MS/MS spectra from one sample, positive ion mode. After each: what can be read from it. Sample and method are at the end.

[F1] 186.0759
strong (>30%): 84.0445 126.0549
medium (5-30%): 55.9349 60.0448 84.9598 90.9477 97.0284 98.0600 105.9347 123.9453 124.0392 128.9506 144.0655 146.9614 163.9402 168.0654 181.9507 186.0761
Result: The ion is C8H12NO4+. Estimated probability 1.00. Retention time: 0.1 min.
Possible structures for C8H13NO5 [M+H-H2O]+ (probability): CC(=O)NC1C2OCC(O2)C(O)C1O (0.17); other (0.83)
Fragment ions: 186.0761 = precursor; 168.0654 = C8H10NO3+ (H2O lost); 144.0655 = C6H10NO3+ (C2H2O lost); 126.0549 = C6H8NO2+ (C2H4O2 lost); 124.0392 = C6H6NO2+ (C2H6O2 lost); 98.0600 = C5H8NO+ (C3H4O3 lost); 97.0284 = C5H5O2+ (C3H7NO2 lost); 84.0445 = C4H6NO+; 60.0448 = C2H6NO+

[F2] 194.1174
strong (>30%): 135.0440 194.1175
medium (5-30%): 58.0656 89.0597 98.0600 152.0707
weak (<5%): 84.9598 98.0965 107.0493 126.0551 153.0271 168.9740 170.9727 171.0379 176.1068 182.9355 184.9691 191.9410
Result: The ion is C11H16NO2+. Estimated probability 0.99. Retention time: 0.1 min.
Possible structures for C11H16NO2 [M]+ (probability): C[N+](C)(C)CC(=O)c1ccc(O)cc1 (in silico) (0.06); (4-carboxyphenyl)methyl-trimethylazanium, C[N+](C)(C)Cc1ccc(C(=O)O)cc1 (0.04); other (0.90)
Fragment ions: 194.1175 = precursor; 176.1068 = C11H14NO+ (H2O lost); 152.0707 = C8H10NO2+ (C3H6 lost); 135.0440 = C8H7O2+ (C3H9N lost); 126.0551 = C6H8NO2+ (C5H8 lost); 107.0493 = C7H7O+ (C4H9NO lost); 98.0965 = C6H12N+ (C5H4O2 lost); 98.0600 = C5H8NO+ (C6H8O lost); 58.0656 = C3H8N+

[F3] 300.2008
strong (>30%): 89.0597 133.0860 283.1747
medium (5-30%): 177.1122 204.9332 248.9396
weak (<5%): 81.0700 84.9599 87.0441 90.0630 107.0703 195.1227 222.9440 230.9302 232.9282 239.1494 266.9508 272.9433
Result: C12H26O7, seen as [M+NH4]+; assigned to Hexaethylene glycol, OCCOCCOCCOCCOCCOCCO. Class: Organooxygen compounds. Estimated probability 0.91. Retention time: 0.2 min.
Possible structures for C12H26O7 [M+NH4]+ (probability): Hexaethylene glycol, OCCOCCOCCOCCOCCOCCO (0.91); other (0.09)
Fragment ions: 283.1747 = C12H27O7+ (NH3 lost); 89.0597 = C4H9O2+ (*CCOCCO)

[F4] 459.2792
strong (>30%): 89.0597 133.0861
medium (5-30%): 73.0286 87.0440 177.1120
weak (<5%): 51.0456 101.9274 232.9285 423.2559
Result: C20H42O11, seen as [M+H]+; assigned to decaethylene glycol, OCCOCCOCCOCCOCCOCCOCCOCCOCCOCCO. Class: Organooxygen compounds. Estimated probability 0.91. Retention time: 0.2 min.
Possible structures for C20H42O11 [M+H]+ (probability): decaethylene glycol, OCCOCCOCCOCCOCCOCCOCCOCCOCCOCCO (0.91); other (0.09)
Fragment ions: 177.1120 = C8H17O4+ (*CCOCCOCCOCCO); 89.0597 = C4H9O2+ (*CCOCCO); 87.0440 = C4H7O2+; 73.0286 = C3H5O2+

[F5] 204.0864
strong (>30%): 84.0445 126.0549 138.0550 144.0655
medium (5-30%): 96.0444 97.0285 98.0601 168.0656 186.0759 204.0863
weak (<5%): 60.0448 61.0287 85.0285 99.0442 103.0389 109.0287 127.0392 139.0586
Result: Putatively N-acetylglucosamine (C8H15NO6, [M+H-H2O]+): CC(=O)NC1C(O)OC(CO)C(O)C1O The isomer N-Acetyl-D-Mannosamine (CC(=O)NC(C=O)C(O)C(O)C(O)CO) fits about as well. Belongs to Organooxygen compounds. Retention time: 0.2 min.
Fragment ions: 204.0863 = precursor; 186.0759 = C8H12NO4+ (H2O lost); 168.0656 = C8H10NO3+ (2 H2O lost); 144.0655 = C6H10NO3+ (C2H4O2 lost); 138.0550 = C7H8NO2+ (CH6O3 lost); 127.0392 = C6H7O3+ (C2H7NO2 lost); 126.0549 = C6H8NO2+ (C2H6O3 lost); 109.0287 = C6H5O2+ (C2H9NO3 lost); 99.0442 = C5H7O2+; 98.0601 = C5H8NO+; 97.0285 = C5H5O2+; 96.0444 = C5H6NO+; 84.0445 = C4H6NO+; 61.0287 = C2H5O2+; 60.0448 = C2H6NO+

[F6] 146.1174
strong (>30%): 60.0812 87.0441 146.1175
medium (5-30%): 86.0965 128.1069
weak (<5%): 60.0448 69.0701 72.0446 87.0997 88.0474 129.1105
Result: The ion is C7H16NO2+. Estimated probability 1.00. Retention time: 0.3 min.
Fragment ions: 146.1175 = precursor; 128.1069 = C7H14NO+ (H2O lost); 87.0441 = C4H7O2+ (C3H9N lost); 86.0965 = C5H12N+ (C2H4O2 lost); 60.0812 = C3H10N+ (C4H6O2 lost)

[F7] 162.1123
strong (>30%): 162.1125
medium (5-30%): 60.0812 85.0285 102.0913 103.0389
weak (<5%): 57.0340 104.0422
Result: The ion is C7H16NO3+. Estimated probability 1.00. Retention time: 0.3 min.
Fragment ions: 162.1125 = precursor; 103.0389 = C4H7O3+ (C3H9N lost); 102.0913 = C5H12NO+ (C2H4O2 lost); 85.0285 = C4H5O2+ (C3H11NO lost); 60.0812 = C3H10N+

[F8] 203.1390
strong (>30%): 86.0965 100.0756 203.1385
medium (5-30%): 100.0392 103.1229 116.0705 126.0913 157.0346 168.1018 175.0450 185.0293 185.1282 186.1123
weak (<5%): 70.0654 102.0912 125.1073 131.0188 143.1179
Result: The ion is C9H19N2O3+. Estimated probability 0.99. Retention time: 0.4 min.
Fragment ions: 203.1385 = precursor; 186.1123 = C9H16NO3+ (NH3 lost); 185.1282 = C9H17N2O2+ (H2O lost); 168.1018 = C9H14NO2+ (H2O + NH3 lost); 126.0913 = C7H12NO+ (C2H7NO2 lost); 125.1073 = C7H13N2+ (C2H6O3 lost); 116.0705 = C5H10NO2+ (C4H9NO lost); 103.1229 = C5H15N2+; 102.0912 = C5H12NO+; 100.0756 = C5H10NO+; 100.0392 = C4H6NO2+; 86.0965 = C5H12N+

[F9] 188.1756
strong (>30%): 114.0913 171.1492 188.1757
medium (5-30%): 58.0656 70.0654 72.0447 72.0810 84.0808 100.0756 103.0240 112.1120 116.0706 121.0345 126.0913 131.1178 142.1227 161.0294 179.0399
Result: C9H21N3O, seen as [M+H]+. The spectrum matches N1-Acetylspermidine, CC(=O)NCCCNCCCCN (MSI level 2). Belongs to Organic acids and derivatives / Carboximidic acids and derivatives. Retention time: 0.4 min.
Fragment ions: 188.1757 = precursor; 171.1492 = C9H19N2O+ (NH3 lost); 142.1227 = C8H16NO+ (CH6N2 lost); 131.1178 = C6H15N2O+ (*CNCCCNC(C)=O); 114.0913 = C6H12NO+ (C3H10N2 lost); 112.1120 = C7H14N+ (C2H8N2O lost); 100.0756 = C5H10NO+ (*CCCNC(C)=O); 84.0808 = C5H10N+; 72.0810 = C4H10N+ (*CCCCN); 72.0447 = C3H6NO+; 70.0654 = C4H8N+; 58.0656 = C3H8N+

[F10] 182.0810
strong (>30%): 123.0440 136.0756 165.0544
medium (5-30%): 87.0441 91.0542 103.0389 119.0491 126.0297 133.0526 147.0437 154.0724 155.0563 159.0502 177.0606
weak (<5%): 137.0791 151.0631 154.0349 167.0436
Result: C9H11NO3, [M+H]+: Tyrosine or an isomer (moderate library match). NC(Cc1ccc(O)cc1)C(=O)O. Compound class: Organic acids and derivatives > Carboxylic acids and derivatives. Retention time: 0.4 min.
Fragment ions: 165.0544 = C9H9O3+ (NH3 lost); 147.0437 = C9H7O2+ (H2O + NH3 lost); 136.0756 = C8H10NO+ (CH2O2 lost); 123.0440 = C7H7O2+ (C2H5NO lost); 119.0491 = C8H7O+ (CH5NO2 lost); 91.0542 = C7H7+ (C2H5NO3 lost)

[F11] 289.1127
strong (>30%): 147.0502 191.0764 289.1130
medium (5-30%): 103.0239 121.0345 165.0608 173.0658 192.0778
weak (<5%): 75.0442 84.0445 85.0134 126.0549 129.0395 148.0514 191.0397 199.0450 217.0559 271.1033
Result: Not annotated. Retention time: 0.4 min.

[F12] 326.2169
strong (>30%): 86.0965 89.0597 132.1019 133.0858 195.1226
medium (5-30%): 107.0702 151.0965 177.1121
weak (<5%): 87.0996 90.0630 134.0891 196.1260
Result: The ion is C14H32NO7+. Another ion of the same compound would help confirm this. Estimated probability 0.91. Retention time: 0.4 min.
Fragment ions: 195.1226 = C8H19O5+; 177.1121 = C8H17O4+; 151.0965 = C6H15O4+; 132.1019 = C6H14NO2+; 107.0702 = C4H11O3+; 89.0597 = C4H9O2+; 86.0965 = C5H12N+

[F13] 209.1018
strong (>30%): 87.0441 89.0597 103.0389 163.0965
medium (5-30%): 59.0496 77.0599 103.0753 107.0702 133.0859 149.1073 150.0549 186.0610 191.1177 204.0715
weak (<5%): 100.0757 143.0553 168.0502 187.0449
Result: The ion is C8H17O6+. Estimated probability 1.00. Retention time: 0.4 min.
Fragment ions: 163.0965 = C7H15O4+ (CH2O2 lost); 107.0702 = C4H11O3+; 103.0753 = C5H11O2+; 103.0389 = C4H7O3+; 89.0597 = C4H9O2+; 87.0441 = C4H7O2+; 77.0599 = C3H9O2+; 59.0496 = C3H7O+

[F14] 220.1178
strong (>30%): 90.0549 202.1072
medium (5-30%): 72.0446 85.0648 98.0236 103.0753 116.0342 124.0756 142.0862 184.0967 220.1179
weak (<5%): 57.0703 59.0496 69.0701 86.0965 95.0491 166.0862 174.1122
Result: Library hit: pantothenic acid; C9H17NO5; [M+H]+; CC(C)(CO)C(O)C(=O)NCCC(=O)O. Compound class: Organic oxygen compounds > Organooxygen compounds. Retention time: 0.4 min.
Fragment ions: 220.1179 = precursor; 202.1072 = C9H16NO4+ (H2O lost); 184.0967 = C9H14NO3+ (2 H2O lost); 174.1122 = C8H16NO3+ (CH2O2 lost); 166.0862 = C9H12NO2+ (3 H2O lost); 142.0862 = C7H12NO2+ (C2H6O3 lost); 124.0756 = C7H10NO+ (C2H8O4 lost); 116.0342 = C4H6NO3+ (*C(=O)NCCC(=O)O); 103.0753 = C5H11O2+ (*C(O)C(C)(C)CO); 98.0236 = C4H4NO2+; 95.0491 = C6H7O+; 90.0549 = C3H8NO2+; 86.0965 = C5H12N+; 85.0648 = C5H9O+; 72.0446 = C3H6NO+; 69.0701 = C5H9+; 59.0496 = C3H7O+; 57.0703 = C4H9+

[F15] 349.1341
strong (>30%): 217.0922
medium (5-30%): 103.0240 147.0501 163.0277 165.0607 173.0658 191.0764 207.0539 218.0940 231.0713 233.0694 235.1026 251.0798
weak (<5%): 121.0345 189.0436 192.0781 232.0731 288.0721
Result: Unknown. Retention time: 0.5 min.

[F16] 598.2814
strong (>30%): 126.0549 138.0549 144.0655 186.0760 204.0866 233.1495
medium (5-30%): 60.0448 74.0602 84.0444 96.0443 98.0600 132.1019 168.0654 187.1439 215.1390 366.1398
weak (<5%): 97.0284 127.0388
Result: C24H44N3O14+; most likely C24H43N3O14 as [M+H]+. No structure assigned. Class: Organooxygen compounds. Estimated probability 1.00. Retention time: 0.5 min.
Possible structures for C24H43N3O14 [M+H]+ (probability): CCC(C)C(NC(=O)C(N)C(C)OC1OC(CO)C(O)C(OC2OC(CO)C(O)C(O)C2O)C1NC(C)=O)C(=O)O (in silico) (0.08); CC(=O)NC1C(OC(C)C(N)C(=O)NC(CC(C)C)C(=O)O)OC(CO)C(O)C1OC1OC(CO)C(O)C(O)C1O (in silico) (0.04); other (0.88)
Fragment ions: 366.1398 = C14H24NO10+; 233.1495 = C10H21N2O4+; 215.1390 = C10H19N2O3+; 204.0866 = C8H14NO5+; 187.1439 = C9H19N2O2+; 186.0760 = C8H12NO4+; 168.0654 = C8H10NO3+; 144.0655 = C6H10NO3+; 138.0549 = C7H8NO2+; 132.1019 = C6H14NO2+; 127.0388 = C6H7O3+; 126.0549 = C6H8NO2+; 98.0600 = C5H8NO+; 97.0284 = C5H5O2+; 96.0443 = C5H6NO+; 84.0444 = C4H6NO+; 74.0602 = C3H8NO+; 60.0448 = C2H6NO+

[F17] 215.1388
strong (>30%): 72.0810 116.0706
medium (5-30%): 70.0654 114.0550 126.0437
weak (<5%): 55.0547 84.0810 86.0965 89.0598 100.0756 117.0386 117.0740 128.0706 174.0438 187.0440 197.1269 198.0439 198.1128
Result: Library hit: Valylproline; C10H18N2O3; [M+H]+; CC(C)C(N)C(=O)N1CCCC1C(=O)O. (Organic acids and derivatives > Carboxylic acids and derivatives). Retention time: 0.5 min.
Fragment ions: 116.0706 = C5H10NO2+ (*N1CCCC1C(=O)O); 86.0965 = C5H12N+; 84.0810 = C5H10N+; 72.0810 = C4H10N+ valine immonium; 70.0654 = C4H8N+ pyrrolinium (proline/pyrrolidine immonium); 55.0547 = C4H7+

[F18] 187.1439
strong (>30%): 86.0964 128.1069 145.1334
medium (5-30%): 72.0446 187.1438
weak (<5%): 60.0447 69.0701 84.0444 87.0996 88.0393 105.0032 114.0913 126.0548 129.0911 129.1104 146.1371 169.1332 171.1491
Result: Level 2: N-(5-acetamidopentyl)acetamide | C9H18N2O2 | [M+H]+ | CC(=O)NCCCCCNC(C)=O. Compound class: Organic acids and derivatives > Carboxylic acids and derivatives. Retention time: 0.6 min.
Fragment ions: 187.1438 = precursor; 169.1332 = C9H17N2O+ (H2O lost); 145.1334 = C7H17N2O+ (C2H2O lost); 128.1069 = C7H14NO+ (*CCCCCNC(C)=O); 114.0913 = C6H12NO+ (*CCCCNC(C)=O); 86.0964 = C5H12N+; 72.0446 = C3H6NO+; 69.0701 = C5H9+; 60.0447 = C2H6NO+

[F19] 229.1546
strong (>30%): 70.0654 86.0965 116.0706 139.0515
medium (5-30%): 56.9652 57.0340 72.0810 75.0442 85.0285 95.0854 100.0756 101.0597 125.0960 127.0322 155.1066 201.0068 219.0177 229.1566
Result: C11H21N2O3+; most likely C11H20N2O3 as [M+H]+. No structure assigned. Class: Carboxylic acids and derivatives. Estimated probability 0.98. Retention time: 0.6 min.
Possible structures for C11H20N2O3 [M+H]+ (probability): Leucylproline, CC(C)CC(N)C(=O)N1CCCC1C(=O)O (0.30); H-Ile-Pro-OH, CCC(C)C(N)C(=O)N1CCCC1C(=O)O (0.29); other (0.41)
Fragment ions: 229.1566 = precursor; 155.1066 = C9H15O2+ (C2H6N2O lost); 125.0960 = C8H13O+; 116.0706 = C5H10NO2+; 101.0597 = C5H9O2+; 100.0756 = C5H10NO+; 95.0854 = C7H11+; 86.0965 = C5H12N+; 85.0285 = C4H5O2+; 75.0442 = C3H7O2+; 72.0810 = C4H10N+; 70.0654 = C4H8N+; 57.0340 = C3H5O+

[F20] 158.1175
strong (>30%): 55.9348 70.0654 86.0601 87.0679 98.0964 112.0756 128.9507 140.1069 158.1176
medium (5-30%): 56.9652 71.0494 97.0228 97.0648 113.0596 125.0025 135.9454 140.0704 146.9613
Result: C8H16NO2+; most likely C8H15NO2 as [M+H]+. No structure assigned. Estimated probability 0.91. Retention time: 0.6 min.
Possible structures for C8H15NO2 [M+H]+ (probability): CC(=O)C(C)NC(C)C(C)=O (in silico) (0.12); other (0.88)
Fragment ions: 158.1176 = precursor; 140.1069 = C8H14NO+ (H2O lost); 113.0596 = C6H9O2+ (C2H7N lost); 112.0756 = C6H10NO+ (C2H6O lost); 98.0964 = C6H12N+ (C2H4O2 lost); 97.0648 = C6H9O+ (C2H7NO lost); 86.0601 = C4H8NO+ (C4H8O lost); 71.0494 = C4H7O+ (C4H9NO lost); 70.0654 = C4H8N+ (C4H8O2 lost)

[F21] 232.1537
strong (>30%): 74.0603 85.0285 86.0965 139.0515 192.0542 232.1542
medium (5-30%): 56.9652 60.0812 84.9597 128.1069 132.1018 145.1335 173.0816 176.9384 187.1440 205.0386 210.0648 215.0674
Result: CAR 4:0, C11H21NO4, [M+H]+; acylcarnitine by its class-specific fragments. Retention time: 0.7 min.
Fragment ions: 232.1542 = precursor; 173.0816 = C8H13O4+ (C3H9N lost); 132.1018 = C6H14NO2+; 128.1069 = C7H14NO+; 86.0965 = C5H12N+; 85.0285 = C4H5O2+; 74.0603 = C3H8NO+; 60.0812 = C3H10N+

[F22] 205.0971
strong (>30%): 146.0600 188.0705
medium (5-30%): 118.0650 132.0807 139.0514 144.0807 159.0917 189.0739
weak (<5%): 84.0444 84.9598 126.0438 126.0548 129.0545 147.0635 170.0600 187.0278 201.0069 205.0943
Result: [M+H]+, C11H12N2O2, NC(Cc1c[nH]c2ccccc12)C(=O)O, Tryptophan [level 2] Ambiguous: O=C(O)CNCc1c[nH]c2ccccc12 fits too. Belongs to Organoheterocyclic compounds / Indoles and derivatives. Retention time: 0.8 min.
Fragment ions: 188.0705 = C11H10NO2+ (NH3 lost); 170.0600 = C11H8NO+ (H2O + NH3 lost); 159.0917 = C10H11N2+ (CH2O2 lost); 146.0600 = C9H8NO+ (C2H5NO lost); 144.0807 = C10H10N+ (CH3NO2 lost); 132.0807 = C9H10N+ (C2H3NO2 lost); 118.0650 = C8H8N+ (C3H5NO2 lost)

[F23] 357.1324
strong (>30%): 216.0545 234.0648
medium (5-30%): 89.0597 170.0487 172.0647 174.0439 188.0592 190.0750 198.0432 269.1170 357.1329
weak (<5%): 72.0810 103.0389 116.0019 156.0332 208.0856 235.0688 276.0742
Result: Unknown. Retention time: 0.8 min.

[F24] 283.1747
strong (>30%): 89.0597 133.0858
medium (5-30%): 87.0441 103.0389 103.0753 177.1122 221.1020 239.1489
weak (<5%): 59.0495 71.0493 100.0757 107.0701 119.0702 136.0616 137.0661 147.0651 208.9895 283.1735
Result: Tentative: Hexaethylene glycol (C12H26O7, [M+H]+), C(O)COCCOCCOCCOCCOCCO, or a close isomer. Belongs to Organic oxygen compounds / Organooxygen compounds. Retention time: 0.9 min.
Fragment ions: 283.1735 = precursor; 239.1489 = C10H23O6+ (C2H4O lost); 177.1122 = C8H17O4+; 89.0597 = C4H9O2+; 87.0441 = C4H7O2+

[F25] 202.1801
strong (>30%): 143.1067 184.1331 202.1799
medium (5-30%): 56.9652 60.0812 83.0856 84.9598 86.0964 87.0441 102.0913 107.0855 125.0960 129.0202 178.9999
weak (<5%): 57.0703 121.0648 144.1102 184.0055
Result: The ion is C11H24NO2+. Estimated probability 0.91. Retention time: 0.9 min.
Fragment ions: 202.1799 = precursor; 143.1067 = C8H15O2+ (C3H9N lost); 125.0960 = C8H13O+ (C3H11NO lost); 107.0855 = C8H11+ (C3H13NO2 lost); 102.0913 = C5H12NO+; 87.0441 = C4H7O2+; 86.0964 = C5H12N+; 83.0856 = C6H11+; 60.0812 = C3H10N+; 57.0703 = C4H9+

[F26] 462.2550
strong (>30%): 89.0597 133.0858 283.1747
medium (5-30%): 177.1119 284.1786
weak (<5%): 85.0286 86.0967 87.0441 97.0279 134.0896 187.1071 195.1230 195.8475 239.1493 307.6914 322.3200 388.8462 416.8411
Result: C18H40NO12+; most likely C18H36O12 as [M+NH4]+. No structure assigned. Class: Organooxygen compounds. Estimated probability 0.98. Retention time: 0.9 min.
Possible structures for C18H36O12 [M+NH4]+ (probability): OCCOCCOCCOCCOCCOCCOC1OC(CO)C(O)C(O)C1O (in silico) (0.20); other (0.80)
Fragment ions: 283.1747 = C12H27O7+; 195.1230 = C8H19O5+; 177.1119 = C8H17O4+; 89.0597 = C4H9O2+

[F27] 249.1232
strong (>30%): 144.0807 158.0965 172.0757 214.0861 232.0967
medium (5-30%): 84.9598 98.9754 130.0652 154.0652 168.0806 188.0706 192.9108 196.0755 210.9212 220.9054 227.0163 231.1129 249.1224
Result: C13H17N2O3+; most likely C13H16N2O3 as [M+H]+. No structure assigned. Estimated probability 0.78. Retention time: 1.0 min.
Possible structures for C13H16N2O3 [M+H]+ (probability): 2-amino-3-[2-(2-hydroxyethyl)-1H-indol-3-yl]propanoic acid, NC(Cc1c(CCO)[nH]c2ccccc12)C(=O)O (0.19); NC(CC12OCCC1Nc1ccccc12)C(=O)O (0.03); NC(CC12CCOC1Nc1ccccc12)C(=O)O (0.03); other (0.75)
Fragment ions: 249.1224 = precursor; 232.0967 = C13H14NO3+ (NH3 lost); 231.1129 = C13H15N2O2+ (H2O lost); 214.0861 = C13H12NO2+ (H2O + NH3 lost); 196.0755 = C13H10NO+ (2 H2O + NH3 lost); 188.0706 = C11H10NO2+ (C2H7NO lost); 172.0757 = C11H10NO+ (C2H7NO2 lost); 168.0806 = C12H10N+ (CH7NO3 lost); 158.0965 = C11H12N+ (C2H5NO3 lost); 154.0652 = C11H8N+ (C2H9NO3 lost); 144.0807 = C10H10N+; 130.0652 = C9H8N+

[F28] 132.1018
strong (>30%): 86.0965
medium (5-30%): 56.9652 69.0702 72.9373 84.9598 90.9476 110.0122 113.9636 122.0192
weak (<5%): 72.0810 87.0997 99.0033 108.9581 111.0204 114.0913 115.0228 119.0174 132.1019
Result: C6H14NO2+; most likely C6H13NO2 as [M+H]+. No structure assigned. Class: Carboxylic acids and derivatives. Estimated probability 0.96. Retention time: 1.0 min.
Possible structures for C6H13NO2 [M+H]+ (probability): Leucine, CC(C)CC(N)C(=O)O (0.25); Isoleucine, CCC(C)C(N)C(=O)O (0.12); Norleucine, CCCCC(N)C(=O)O (0.05); other (0.58)
Fragment ions: 132.1019 = precursor; 114.0913 = C6H12NO+ (H2O lost); 86.0965 = C5H12N+ (CH2O2 lost); 69.0702 = C5H9+ (CH5NO2 lost)

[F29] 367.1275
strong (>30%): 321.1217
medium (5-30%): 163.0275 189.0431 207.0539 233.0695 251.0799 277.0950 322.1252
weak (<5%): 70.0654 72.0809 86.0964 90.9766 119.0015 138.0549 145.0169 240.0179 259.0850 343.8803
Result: No confident match or formula. Retention time: 1.0 min.

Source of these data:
Source: Homo sapiens
Acquired on: Q Exactive
Study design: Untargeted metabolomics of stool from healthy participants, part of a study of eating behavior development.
Sample metadata: material: stool; method: C18 RP-UHPLC, Q Exactive, positive mode; extract: ethanol-water (9:1); clinical group: healthy
Dataset: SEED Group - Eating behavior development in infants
Tags: Metabolomics
Accession: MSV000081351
